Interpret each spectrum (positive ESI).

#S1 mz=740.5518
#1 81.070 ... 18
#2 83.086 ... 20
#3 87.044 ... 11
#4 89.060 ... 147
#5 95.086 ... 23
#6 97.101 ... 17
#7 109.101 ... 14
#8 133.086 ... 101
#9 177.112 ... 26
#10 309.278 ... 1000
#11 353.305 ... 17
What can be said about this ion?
Ion C38H78NO12+, likely [M+NH4]+ of C38H74O12; structure open. tR 6.7 min.
Possible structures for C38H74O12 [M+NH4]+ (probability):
  CCCCCCCCC=CCCCCCCCC(=O)OCCOCCOCCOCCOCCOCCOCCOCCOCCOCCO (in silico): 0.22
  not listed: 0.78
Peak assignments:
  309.278 = C20H37O2+
  133.086 = C6H13O3+
  89.060 = C4H9O2+

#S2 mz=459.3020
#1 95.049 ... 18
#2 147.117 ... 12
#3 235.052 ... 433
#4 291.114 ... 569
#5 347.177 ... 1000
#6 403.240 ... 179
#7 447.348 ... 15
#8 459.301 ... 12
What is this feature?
Ion C28H44O3P+, likely [M+H]+ of C28H43O3P; structure open. Class: Benzene and substituted derivatives. tR 7.4 min.
Possible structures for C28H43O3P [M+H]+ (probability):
  bis(2,4-ditert-butylphenyl) hydrogen phosphite, CC(C)(C)c1ccc(OP(O)Oc2ccc(C(C)(C)C)cc2C(C)(C)C)c(C(C)(C)C)c1: 0.49
  bis(3,5-ditert-butylphenyl) hydrogen phosphite, CC(C)(C)c1cc(OP(O)Oc2cc(C(C)(C)C)cc(C(C)(C)C)c2)cc(C(C)(C)C)c1: 0.03
  bis(3,4-ditert-butylphenyl) hydrogen phosphite, CC(C)(C)c1ccc(OP(O)Oc2ccc(C(C)(C)C)c(C(C)(C)C)c2)cc1C(C)(C)C: 0.03
  not listed: 0.45
Peak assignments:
  459.301 = C28H44O3P+ (precursor)
  403.240 = C24H36O3P+ (C4H8 lost)
  347.177 = C20H28O3P+
  291.114 = C16H20O3P+
  235.052 = C12H12O3P+

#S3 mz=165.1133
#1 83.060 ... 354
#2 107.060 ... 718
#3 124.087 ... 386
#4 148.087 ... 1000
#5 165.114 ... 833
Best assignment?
The ion is C8H13N4+. tR 9.7 min.
Peak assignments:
  165.114 = C8H13N4+ (precursor)
  148.087 = C8H10N3+ (NH3 lost)
  124.087 = C6H10N3+ (C2H3N lost)
  107.060 = C6H7N2+ (C2H6N2 lost)
  83.060 = C4H7N2+ (C4H6N2 lost)

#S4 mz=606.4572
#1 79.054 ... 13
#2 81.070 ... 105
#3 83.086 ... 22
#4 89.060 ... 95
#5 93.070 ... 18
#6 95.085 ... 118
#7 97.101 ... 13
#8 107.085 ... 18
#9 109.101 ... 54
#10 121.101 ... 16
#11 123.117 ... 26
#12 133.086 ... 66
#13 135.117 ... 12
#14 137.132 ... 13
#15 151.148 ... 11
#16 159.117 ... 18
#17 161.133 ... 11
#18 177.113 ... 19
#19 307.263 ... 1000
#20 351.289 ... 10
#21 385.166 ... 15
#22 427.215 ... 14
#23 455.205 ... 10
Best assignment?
Ion C32H64NO9+, likely [M+NH4]+ of C32H60O9; structure open. Class: Fatty Acyls. tR 6.4 min.
Possible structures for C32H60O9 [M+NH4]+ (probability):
  CCCCCC=CCC=CCCCCCCCC(=O)OCCOCCOCCOCCOCCOCCOCCO (in silico): 0.18
  not listed: 0.82
Peak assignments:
  307.263 = C20H35O2+
  109.101 = C8H13+
  95.085 = C7H11+
  81.070 = C6H9+

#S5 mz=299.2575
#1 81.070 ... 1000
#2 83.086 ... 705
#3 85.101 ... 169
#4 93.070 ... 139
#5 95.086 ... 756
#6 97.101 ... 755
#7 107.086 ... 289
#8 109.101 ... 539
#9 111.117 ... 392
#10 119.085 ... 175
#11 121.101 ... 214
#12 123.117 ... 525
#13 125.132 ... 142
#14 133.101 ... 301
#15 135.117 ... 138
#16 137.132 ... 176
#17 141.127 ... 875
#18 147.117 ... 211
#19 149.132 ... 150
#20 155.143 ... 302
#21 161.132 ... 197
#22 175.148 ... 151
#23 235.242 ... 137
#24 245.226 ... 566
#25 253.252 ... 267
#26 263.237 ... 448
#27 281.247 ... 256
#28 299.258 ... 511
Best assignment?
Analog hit: FA 18:2 | [M+H]+ | delta +18.0106 | +H2O. 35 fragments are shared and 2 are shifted. Ion formula C18H35O3+. Reads as water added: a hydrated form, or a less dehydrated ion of the same compound. The formula is firmer than the structure. tR 5.9 min.
Peak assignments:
  299.258 = C18H35O3+ (precursor)
  281.247 = C18H33O2+ (H2O lost)
  263.237 = C18H31O+ (2 H2O lost)
  245.226 = C18H29+ (3 H2O lost)
  161.132 = C12H17+
  155.143 = C10H19O+
  149.132 = C11H17+
  147.117 = C11H15+
  141.127 = C9H17O+
  137.132 = C10H17+
  135.117 = C10H15+
  133.101 = C10H13+
  125.132 = C9H17+
  123.117 = C9H15+
  121.101 = C9H13+
  119.085 = C9H11+
  111.117 = C8H15+
  109.101 = C8H13+
  107.086 = C8H11+
  97.101 = C7H13+
  95.086 = C7H11+
  93.070 = C7H9+
  85.101 = C6H13+
  83.086 = C6H11+
  81.070 = C6H9+

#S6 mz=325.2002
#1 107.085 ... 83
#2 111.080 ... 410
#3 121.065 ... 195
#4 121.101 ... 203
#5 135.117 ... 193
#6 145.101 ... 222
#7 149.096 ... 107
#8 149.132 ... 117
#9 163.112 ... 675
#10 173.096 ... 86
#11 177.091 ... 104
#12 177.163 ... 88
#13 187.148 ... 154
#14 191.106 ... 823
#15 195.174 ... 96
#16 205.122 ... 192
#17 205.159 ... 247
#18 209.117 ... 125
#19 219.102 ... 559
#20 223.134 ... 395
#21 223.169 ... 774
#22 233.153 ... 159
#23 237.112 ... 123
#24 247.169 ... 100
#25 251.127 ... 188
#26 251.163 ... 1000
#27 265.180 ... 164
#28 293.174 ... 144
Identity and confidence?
Ion C18H29O5+, likely [M+H]+ of C18H28O5; structure open. tR 6.5 min.
Peak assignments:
  293.174 = C17H25O4+ (CH4O lost)
  265.180 = C16H25O3+ (C2H4O2 lost)
  251.163 = C15H23O3+ (C3H6O2 lost)
  251.127 = C14H19O4+ (C4H10O lost)
  247.169 = C16H23O2+ (C2H6O3 lost)
  237.112 = C13H17O4+ (C5H12O lost)
  233.153 = C15H21O2+ (C3H8O3 lost)
  223.169 = C14H23O2+
  223.134 = C13H19O3+
  209.117 = C12H17O3+
  205.159 = C14H21O+
  205.122 = C13H17O2+
  195.174 = C13H23O+
  191.106 = C12H15O2+
  187.148 = C14H19+
  177.163 = C13H21+
  177.091 = C11H13O2+
  173.096 = C12H13O+
  163.112 = C11H15O+
  149.132 = C11H17+
  149.096 = C10H13O+
  145.101 = C11H13+
  135.117 = C10H15+
  121.101 = C9H13+
  121.065 = C8H9O+
  111.080 = C7H11O+
  107.085 = C8H11+

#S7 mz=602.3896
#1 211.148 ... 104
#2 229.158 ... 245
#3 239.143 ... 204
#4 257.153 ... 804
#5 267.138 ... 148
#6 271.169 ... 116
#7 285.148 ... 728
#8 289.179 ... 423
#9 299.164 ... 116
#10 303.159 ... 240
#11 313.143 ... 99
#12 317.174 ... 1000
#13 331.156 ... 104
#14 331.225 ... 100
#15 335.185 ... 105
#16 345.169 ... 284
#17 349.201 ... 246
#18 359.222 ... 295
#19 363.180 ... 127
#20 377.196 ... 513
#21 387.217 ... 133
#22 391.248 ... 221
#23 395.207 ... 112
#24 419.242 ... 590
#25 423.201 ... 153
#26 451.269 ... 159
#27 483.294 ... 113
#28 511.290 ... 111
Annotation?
No annotation. tR 6.5 min.

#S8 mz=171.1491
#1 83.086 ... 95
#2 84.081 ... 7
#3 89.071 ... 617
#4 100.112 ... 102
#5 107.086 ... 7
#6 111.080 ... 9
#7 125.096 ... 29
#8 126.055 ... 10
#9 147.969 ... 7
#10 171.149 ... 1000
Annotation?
Ion C9H19N2O+, likely [M+H]+ of C9H18N2O; structure open. tR 7.3 min.
Possible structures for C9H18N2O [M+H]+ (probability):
  1-Cyclohexyl-3-ethylurea, CCNC(=O)NC1CCCCC1: 0.24
  2-amino-N-cyclohexylpropanamide, CC(N)C(=O)NC1CCCCC1: 0.07
  not listed: 0.69
Peak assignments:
  171.149 = C9H19N2O+ (precursor)
  125.096 = C8H13O+ (CH6N2 lost)
  100.112 = C6H14N+ (C3H5NO lost)
  89.071 = C3H9N2O+ (C6H10 lost)
  83.086 = C6H11+ (C3H8N2O lost)

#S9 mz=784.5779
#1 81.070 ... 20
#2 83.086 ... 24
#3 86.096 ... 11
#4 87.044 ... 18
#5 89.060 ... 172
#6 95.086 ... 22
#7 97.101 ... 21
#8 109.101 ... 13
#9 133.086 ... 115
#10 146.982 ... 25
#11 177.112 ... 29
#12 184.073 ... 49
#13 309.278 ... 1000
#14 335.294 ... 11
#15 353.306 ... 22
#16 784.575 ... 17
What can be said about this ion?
Ion C40H82NO13+, likely [M+NH4]+ of C40H78O13; structure open. tR 6.7 min.
Possible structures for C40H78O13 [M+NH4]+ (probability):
  CCCCCCCCC=CCCCCCCCC(=O)OCCOCCOCCOCCOCCOCCOCCOCCOCCOCCOCCO (in silico): 0.20
  not listed: 0.80
Peak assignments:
  784.575 = C40H82NO13+ (precursor)
  309.278 = C20H37O2+
  133.086 = C6H13O3+
  89.060 = C4H9O2+

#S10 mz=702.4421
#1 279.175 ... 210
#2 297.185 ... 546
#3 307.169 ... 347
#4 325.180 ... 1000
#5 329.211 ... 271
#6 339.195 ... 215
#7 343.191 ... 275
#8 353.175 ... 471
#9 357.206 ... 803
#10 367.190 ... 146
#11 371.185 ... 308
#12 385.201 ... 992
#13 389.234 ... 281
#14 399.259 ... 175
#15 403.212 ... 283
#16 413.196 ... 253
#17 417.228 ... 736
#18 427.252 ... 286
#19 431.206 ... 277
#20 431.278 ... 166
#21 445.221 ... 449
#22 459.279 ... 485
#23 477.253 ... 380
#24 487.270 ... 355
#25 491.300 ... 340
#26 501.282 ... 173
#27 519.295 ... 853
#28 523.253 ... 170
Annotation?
No confident match or formula. tR 6.6 min.

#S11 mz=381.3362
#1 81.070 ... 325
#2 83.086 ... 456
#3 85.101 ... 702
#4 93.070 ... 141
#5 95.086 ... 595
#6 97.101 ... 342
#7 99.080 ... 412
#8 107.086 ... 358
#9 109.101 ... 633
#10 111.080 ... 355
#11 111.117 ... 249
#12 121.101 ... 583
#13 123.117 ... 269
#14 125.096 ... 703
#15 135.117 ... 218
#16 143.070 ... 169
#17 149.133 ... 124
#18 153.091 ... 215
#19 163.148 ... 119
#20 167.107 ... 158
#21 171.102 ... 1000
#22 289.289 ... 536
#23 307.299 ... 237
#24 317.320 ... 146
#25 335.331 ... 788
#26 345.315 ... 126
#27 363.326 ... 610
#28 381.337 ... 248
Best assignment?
The ion is C24H45O3+. tR 7.1 min.
Peak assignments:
  381.337 = C24H45O3+ (precursor)
  363.326 = C24H43O2+ (H2O lost)
  345.315 = C24H41O+ (2 H2O lost)
  335.331 = C23H43O+ (CH2O2 lost)
  317.320 = C23H41+ (CH2O2 + H2O lost)
  307.299 = C21H39O+ (C3H6O2 lost)
  289.289 = C21H37+ (C3H8O3 lost)
  171.102 = C9H15O3+
  167.107 = C10H15O2+
  163.148 = C12H19+
  153.091 = C9H13O2+
  149.133 = C11H17+
  143.070 = C7H11O3+
  135.117 = C10H15+
  125.096 = C8H13O+
  123.117 = C9H15+
  121.101 = C9H13+
  111.117 = C8H15+
  111.080 = C7H11O+
  109.101 = C8H13+
  107.086 = C8H11+
  99.080 = C6H11O+
  97.101 = C7H13+
  95.086 = C7H11+
  93.070 = C7H9+
  85.101 = C6H13+
  83.086 = C6H11+
  81.070 = C6H9+

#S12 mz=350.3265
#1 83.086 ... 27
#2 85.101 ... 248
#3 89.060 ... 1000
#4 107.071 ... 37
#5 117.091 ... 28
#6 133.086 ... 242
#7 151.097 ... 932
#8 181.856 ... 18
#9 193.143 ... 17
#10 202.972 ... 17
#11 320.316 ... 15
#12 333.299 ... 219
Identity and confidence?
Ion C19H44NO4+, likely [M+NH4]+ of C19H40O4; structure open. tR 6.2 min.
Possible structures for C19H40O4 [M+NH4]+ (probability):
  2-[2-(2-tridecoxyethoxy)ethoxy]ethanol, CCCCCCCCCCCCCOCCOCCOCCO: 0.50
  2-[2-(2-tridecan-2-yloxyethoxy)ethoxy]ethanol, CCCCCCCCCCCC(C)OCCOCCOCCO: 0.09
  not listed: 0.41
Peak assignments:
  333.299 = C19H41O4+ (NH3 lost)
  151.097 = C6H15O4+
  85.101 = C6H13+

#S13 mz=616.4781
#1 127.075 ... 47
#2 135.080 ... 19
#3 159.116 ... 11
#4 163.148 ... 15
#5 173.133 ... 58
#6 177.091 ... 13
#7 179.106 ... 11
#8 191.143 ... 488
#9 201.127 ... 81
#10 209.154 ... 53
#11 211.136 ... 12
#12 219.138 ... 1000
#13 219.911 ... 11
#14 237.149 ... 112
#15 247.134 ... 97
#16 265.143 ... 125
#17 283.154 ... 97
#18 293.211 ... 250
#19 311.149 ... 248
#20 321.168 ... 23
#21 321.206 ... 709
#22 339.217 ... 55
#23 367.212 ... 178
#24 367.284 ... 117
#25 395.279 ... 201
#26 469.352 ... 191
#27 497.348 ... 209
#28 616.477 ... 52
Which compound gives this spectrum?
No confident match or formula. tR 7.5 min.

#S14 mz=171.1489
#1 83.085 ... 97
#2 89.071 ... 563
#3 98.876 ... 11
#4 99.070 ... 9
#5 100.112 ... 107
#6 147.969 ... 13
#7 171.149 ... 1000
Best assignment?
Ion C9H19N2O+, likely [M+H]+ of C9H18N2O; structure open. tR 7.7 min.
Possible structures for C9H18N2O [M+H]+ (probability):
  1-Cyclohexyl-3-ethylurea, CCNC(=O)NC1CCCCC1: 0.24
  2-amino-N-cyclohexylpropanamide, CC(N)C(=O)NC1CCCCC1: 0.07
  not listed: 0.69
Peak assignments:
  171.149 = C9H19N2O+ (precursor)
  100.112 = C6H14N+ (C3H5NO lost)
  89.071 = C3H9N2O+ (C6H10 lost)
  83.085 = C6H11+ (C3H8N2O lost)

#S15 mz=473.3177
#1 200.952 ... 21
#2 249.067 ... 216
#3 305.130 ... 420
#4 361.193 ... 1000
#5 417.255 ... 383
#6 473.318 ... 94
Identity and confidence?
Ion C29H46O3P+, likely [M+H]+ of C29H45O3P; structure open. Class: Benzene and substituted derivatives. tR 7.3 min.
Possible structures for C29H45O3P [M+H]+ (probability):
  CC(C)(C)c1ccc(OP(C)(=O)Oc2ccc(C(C)(C)C)cc2C(C)(C)C)c(C(C)(C)C)c1: 0.25
  bis(2,4-ditert-butylphenyl) methyl phosphite, COP(Oc1ccc(C(C)(C)C)cc1C(C)(C)C)Oc1ccc(C(C)(C)C)cc1C(C)(C)C: 0.14
  Cc1cc(C(C)(C)C)c(OP(O)Oc2ccc(C(C)(C)C)cc2C(C)(C)C)c(C(C)(C)C)c1: 0.11
  not listed: 0.50
Peak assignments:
  473.318 = C29H46O3P+ (precursor)
  417.255 = C25H38O3P+ (C4H8 lost)
  361.193 = C21H30O3P+
  305.130 = C17H22O3P+
  249.067 = C13H14O3P+

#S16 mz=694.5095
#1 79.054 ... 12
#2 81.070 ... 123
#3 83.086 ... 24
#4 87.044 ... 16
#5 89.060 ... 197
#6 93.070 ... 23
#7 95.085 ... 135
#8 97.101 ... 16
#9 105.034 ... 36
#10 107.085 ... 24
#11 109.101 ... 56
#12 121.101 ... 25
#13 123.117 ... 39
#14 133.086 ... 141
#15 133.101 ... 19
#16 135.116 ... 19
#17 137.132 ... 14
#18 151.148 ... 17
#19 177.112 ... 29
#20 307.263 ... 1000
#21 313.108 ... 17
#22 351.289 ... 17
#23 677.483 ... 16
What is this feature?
Ion C36H72NO11+, likely [M+NH4]+ of C36H68O11; structure open. Class: Fatty Acyls. tR 6.3 min.
Possible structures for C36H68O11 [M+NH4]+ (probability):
  CCCCCC=CCC=CCCCCCCCC(=O)OCCOCCOCCOCCOCCOCCOCCOCCOCCO (in silico): 0.22
  not listed: 0.78
Peak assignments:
  307.263 = C20H35O2+
  133.086 = C6H13O3+
  109.101 = C8H13+
  95.085 = C7H11+
  89.060 = C4H9O2+
  81.070 = C6H9+

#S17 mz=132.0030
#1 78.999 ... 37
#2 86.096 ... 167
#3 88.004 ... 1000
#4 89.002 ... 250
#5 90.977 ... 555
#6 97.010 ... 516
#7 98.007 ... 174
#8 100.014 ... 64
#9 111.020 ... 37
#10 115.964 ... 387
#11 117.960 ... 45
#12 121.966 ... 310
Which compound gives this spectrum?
Not annotated. tR 9.5 min.

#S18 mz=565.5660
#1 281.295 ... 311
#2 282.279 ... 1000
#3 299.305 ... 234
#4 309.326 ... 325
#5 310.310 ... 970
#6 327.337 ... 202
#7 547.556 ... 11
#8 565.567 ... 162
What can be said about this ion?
The ion is C36H73N2O2+. Class: Fatty Acyls. tR 8.0 min.
Peak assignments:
  565.567 = C36H73N2O2+ (precursor)
  327.337 = C20H43N2O+
  310.310 = C20H40NO+
  309.326 = C20H41N2+
  299.305 = C18H39N2O+
  282.279 = C18H36NO+
  281.295 = C18H37N2+

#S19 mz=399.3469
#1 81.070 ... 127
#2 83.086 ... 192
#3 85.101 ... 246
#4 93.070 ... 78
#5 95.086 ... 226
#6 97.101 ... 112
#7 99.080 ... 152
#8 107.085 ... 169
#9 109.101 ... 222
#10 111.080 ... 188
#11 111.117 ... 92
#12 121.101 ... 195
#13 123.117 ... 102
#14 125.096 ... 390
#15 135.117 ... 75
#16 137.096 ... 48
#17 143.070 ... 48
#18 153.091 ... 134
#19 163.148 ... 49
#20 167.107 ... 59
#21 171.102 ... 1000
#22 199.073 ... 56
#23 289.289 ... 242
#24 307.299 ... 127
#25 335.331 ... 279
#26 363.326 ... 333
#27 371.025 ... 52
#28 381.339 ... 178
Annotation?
Ion C24H47O4+, likely [M+H]+ of C24H46O4; structure open. tR 7.1 min.
Peak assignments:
  363.326 = C24H43O2+ (2 H2O lost)
  335.331 = C23H43O+ (CH2O2 + H2O lost)
  307.299 = C21H39O+ (C3H8O3 lost)
  289.289 = C21H37+
  171.102 = C9H15O3+
  167.107 = C10H15O2+
  163.148 = C12H19+
  153.091 = C9H13O2+
  143.070 = C7H11O3+
  137.096 = C9H13O+
  135.117 = C10H15+
  125.096 = C8H13O+
  123.117 = C9H15+
  121.101 = C9H13+
  111.117 = C8H15+
  111.080 = C7H11O+
  109.101 = C8H13+
  107.085 = C8H11+
  99.080 = C6H11O+
  97.101 = C7H13+
  95.086 = C7H11+
  93.070 = C7H9+
  85.101 = C6H13+
  83.086 = C6H11+
  81.070 = C6H9+

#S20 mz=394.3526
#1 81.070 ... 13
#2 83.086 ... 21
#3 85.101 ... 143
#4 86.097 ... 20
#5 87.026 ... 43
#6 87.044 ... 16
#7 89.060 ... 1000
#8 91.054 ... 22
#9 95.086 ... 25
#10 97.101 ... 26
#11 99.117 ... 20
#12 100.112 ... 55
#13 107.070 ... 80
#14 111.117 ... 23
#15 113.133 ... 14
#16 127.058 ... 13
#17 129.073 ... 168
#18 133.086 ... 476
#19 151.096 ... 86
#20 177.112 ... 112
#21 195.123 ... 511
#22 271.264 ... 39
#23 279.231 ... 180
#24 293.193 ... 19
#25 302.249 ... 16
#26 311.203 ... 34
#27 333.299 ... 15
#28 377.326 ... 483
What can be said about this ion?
Ion C21H48NO5+, likely [M+NH4]+ of C21H44O5; structure open. Class: Organooxygen compounds. tR 6.1 min.
Possible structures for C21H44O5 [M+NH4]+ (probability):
  2-[2-[2-(2-tridecoxyethoxy)ethoxy]ethoxy]ethanol, CCCCCCCCCCCCCOCCOCCOCCOCCO: 0.39
  2-[2-[2-[2-(11-methyldodecoxy)ethoxy]ethoxy]ethoxy]ethanol, CC(C)CCCCCCCCCCOCCOCCOCCOCCO: 0.11
  CCCCCCCCCC(C)CCOCCOCCOCCOCCO (in silico): 0.03
  not listed: 0.47
Peak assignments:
  377.326 = C21H45O5+ (NH3 lost)
  195.123 = C8H19O5+
  151.096 = C6H15O4+
  107.070 = C4H11O3+
  85.101 = C6H13+

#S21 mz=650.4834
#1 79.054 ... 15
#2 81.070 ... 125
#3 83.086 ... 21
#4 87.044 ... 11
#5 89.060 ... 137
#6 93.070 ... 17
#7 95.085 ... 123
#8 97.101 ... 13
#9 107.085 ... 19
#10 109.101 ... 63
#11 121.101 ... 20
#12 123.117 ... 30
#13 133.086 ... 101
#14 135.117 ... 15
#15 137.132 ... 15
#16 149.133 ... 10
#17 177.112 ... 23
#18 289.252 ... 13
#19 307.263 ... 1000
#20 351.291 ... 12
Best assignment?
Ion C34H68NO10+, likely [M+NH4]+ of C34H64O10; structure open. Class: Fatty Acyls. tR 6.3 min.
Possible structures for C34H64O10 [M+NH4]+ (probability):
  CCCCCC=CCC=CCCCCCCCC(=O)OCCOCCOCCOCCOCCOCCOCCOCCO (in silico): 0.19
  not listed: 0.81
Peak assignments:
  307.263 = C20H35O2+
  109.101 = C8H13+
  95.085 = C7H11+
  81.070 = C6H9+

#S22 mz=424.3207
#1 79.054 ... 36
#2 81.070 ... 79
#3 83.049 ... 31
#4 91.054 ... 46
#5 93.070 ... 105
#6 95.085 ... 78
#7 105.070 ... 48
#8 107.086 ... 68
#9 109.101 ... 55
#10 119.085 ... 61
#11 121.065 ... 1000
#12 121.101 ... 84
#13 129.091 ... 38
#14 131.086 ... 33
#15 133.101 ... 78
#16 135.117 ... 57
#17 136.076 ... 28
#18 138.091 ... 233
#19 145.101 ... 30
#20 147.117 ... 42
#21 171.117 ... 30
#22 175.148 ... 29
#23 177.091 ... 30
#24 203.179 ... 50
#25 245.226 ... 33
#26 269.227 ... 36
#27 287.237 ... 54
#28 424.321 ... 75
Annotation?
The ion is C28H42NO2+. Class: Phenols. tR 6.2 min.
Peak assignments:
  424.321 = C28H42NO2+ (precursor)
  287.237 = C20H31O+
  203.179 = C15H23+
  147.117 = C11H15+
  138.091 = C8H12NO+
  135.117 = C10H15+
  133.101 = C10H13+
  121.101 = C9H13+
  121.065 = C8H9O+
  119.085 = C9H11+
  109.101 = C8H13+
  107.086 = C8H11+
  105.070 = C8H9+
  95.085 = C7H11+
  93.070 = C7H9+
  91.054 = C7H7+
  81.070 = C6H9+

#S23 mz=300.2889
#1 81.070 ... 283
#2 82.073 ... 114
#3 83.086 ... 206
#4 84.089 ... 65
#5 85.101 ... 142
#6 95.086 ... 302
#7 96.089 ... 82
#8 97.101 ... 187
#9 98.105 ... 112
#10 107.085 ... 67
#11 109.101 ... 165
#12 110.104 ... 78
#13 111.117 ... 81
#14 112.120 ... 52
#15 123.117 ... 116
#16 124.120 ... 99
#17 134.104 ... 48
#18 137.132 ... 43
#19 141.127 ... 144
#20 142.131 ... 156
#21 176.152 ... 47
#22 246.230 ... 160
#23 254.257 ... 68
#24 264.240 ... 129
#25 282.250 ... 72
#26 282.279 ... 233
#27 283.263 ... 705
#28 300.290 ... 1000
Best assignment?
The ion is C18H38NO2+. tR 5.9 min.
Possible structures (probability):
  Palmitoylethanolamide, CCCCCCCCCCCCCCCC(=O)NCCO as [M+H]+: 0.07
  11E-Hexadecenyl acetate, CCCCC=CCCCCCCCCCCOC(C)=O as [M+NH4]+: 0.03
  not listed: 0.90
Peak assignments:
  300.290 = C18H38NO2+ (precursor)
  283.263 = C18H35O2+ (NH3 lost)
  282.279 = C18H36NO+ (H2O lost)
  141.127 = C9H17O+
  137.132 = C10H17+
  123.117 = C9H15+
  111.117 = C8H15+
  109.101 = C8H13+
  107.085 = C8H11+
  97.101 = C7H13+
  95.086 = C7H11+
  85.101 = C6H13+
  83.086 = C6H11+
  81.070 = C6H9+

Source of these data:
Organism or sample type: Homo sapiens
Instrument: Q Exactive
Sample metadata: material: tooth powder; extract: methanol-water (1:1); method: C18 reverse phase, ESI positive, Q Exactive; clinical group: no disease reported
Data set: phase2 1000 teeth
MassIVE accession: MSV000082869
